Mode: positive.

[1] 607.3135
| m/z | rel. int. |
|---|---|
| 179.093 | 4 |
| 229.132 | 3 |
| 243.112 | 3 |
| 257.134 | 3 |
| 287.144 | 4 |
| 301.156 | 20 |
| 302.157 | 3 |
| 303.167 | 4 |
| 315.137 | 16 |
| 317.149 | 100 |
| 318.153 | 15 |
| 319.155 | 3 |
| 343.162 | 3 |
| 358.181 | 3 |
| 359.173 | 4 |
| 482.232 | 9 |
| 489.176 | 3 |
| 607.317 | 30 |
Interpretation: Ion C33H43N4O7+, likely [M+H]+ of C33H42N4O7; structure open. (p = 0.95). Elutes at 222 s.
Chance of each structure for C33H42N4O7 [M+H]+: C=CC1=C(C)C(Cc2[nH]c(Cc3[nH]c(C=C4NC(=O)C(C)C4CC)c(C)c3CCC(=O)O)c(CC(O)C(=O)O)c2C)NC1=O (0.08); C=CC1=C(C)C(Cc2[nH]c(Cc3[nH]c(C=C4NC(=O)C(C)C4CCO)c(C)c3CCC(=O)O)c(CCC(=O)O)c2C)NC1=O (0.04); C=CC1=C(C)C(Cc2[nH]c(Cc3[nH]c(C=C4NC(=O)C(C)C4C(C)O)c(C)c3CCC(=O)O)c(CCC(=O)O)c2C)NC1=O (0.04); CC=C1C(=O)NC(Cc2[nH]c(Cc3[nH]c(C=C4NC(=O)C(C)C4CC)c(C)c3CCC(=O)O)c(CCC(=O)O)c2C)C1=CO (0.03); not listed (0.81)
Annotated peaks: 607.317: C33H43N4O7+ precursor; 317.149: C17H21N2O4+; 303.167: C12H23N4O5+; 301.156: C17H21N2O3+

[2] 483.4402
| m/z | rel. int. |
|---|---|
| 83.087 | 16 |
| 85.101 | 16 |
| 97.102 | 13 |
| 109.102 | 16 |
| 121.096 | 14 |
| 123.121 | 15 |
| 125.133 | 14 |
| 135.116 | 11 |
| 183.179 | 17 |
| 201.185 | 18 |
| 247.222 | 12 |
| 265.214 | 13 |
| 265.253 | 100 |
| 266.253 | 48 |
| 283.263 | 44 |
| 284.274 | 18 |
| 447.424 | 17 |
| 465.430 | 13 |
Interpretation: Ion C30H59O4+, likely [M+H]+ of C30H58O4; structure open. (p = 0.98). Elutes at 570 s.
Chance of each structure for C30H58O4 [M+H]+: dodecanoyl 12-hydroxyoctadecanoate, CCCCCCCCCCCC(=O)OC(=O)CCCCCCCCCCC(O)CCCCCC (0.06); 18-dodecanoyloxyoctadecanoic acid, CCCCCCCCCCCC(=O)OCCCCCCCCCCCCCCCCCC(=O)O (0.05); 3-dodecanoyloxyoctadecanoic acid, CCCCCCCCCCCCCCCC(CC(=O)O)OC(=O)CCCCCCCCCCC (0.04); not listed (0.85)
Annotated peaks: 465.430: C30H57O3+ (H2O lost); 283.263: C18H35O2+; 265.253: C18H33O+; 201.185: C12H25O2+; 135.116: C10H15+; 125.133: C9H17+; 109.102: C8H13+; 97.102: C7H13+; 85.101: C6H13+

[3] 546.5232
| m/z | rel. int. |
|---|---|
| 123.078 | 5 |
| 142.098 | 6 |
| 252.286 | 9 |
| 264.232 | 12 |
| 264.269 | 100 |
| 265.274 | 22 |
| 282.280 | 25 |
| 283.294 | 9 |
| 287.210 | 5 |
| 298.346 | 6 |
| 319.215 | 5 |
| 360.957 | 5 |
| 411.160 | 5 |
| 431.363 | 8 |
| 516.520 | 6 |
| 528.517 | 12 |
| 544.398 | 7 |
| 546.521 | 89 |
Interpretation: Ion formula C36H68NO2+; adduct and structure open. (p = 0.98). Elutes at 592 s.
Annotated peaks: 546.521: C36H68NO2+ precursor; 528.517: C36H66NO+ (H2O lost); 298.346: C20H44N+; 282.280: C18H36NO+; 264.269: C18H34N+; 264.232: C17H30NO+

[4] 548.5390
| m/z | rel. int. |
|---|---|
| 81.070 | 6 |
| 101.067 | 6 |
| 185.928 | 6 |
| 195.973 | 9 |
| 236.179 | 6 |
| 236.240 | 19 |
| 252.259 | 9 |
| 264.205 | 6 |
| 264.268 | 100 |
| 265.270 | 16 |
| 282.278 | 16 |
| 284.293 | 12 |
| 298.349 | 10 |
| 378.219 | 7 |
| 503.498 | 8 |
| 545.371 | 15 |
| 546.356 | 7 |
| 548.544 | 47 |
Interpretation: Ion formula C36H70NO2+; adduct and structure open. (p = 0.92). Elutes at 625 s.
Annotated peaks: 548.544: C36H70NO2+ precursor; 298.349: C20H44N+; 284.293: C18H38NO+; 282.278: C18H36NO+; 264.268: C18H34N+; 81.070: C6H9+

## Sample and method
Source: Homo sapiens
MS platform: impact
Method: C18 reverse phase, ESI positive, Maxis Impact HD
Time: day 24
Material: feces
Clinical group: healthy
Extract: ethanol-water (9:1)
Study: Malawi Legume Study
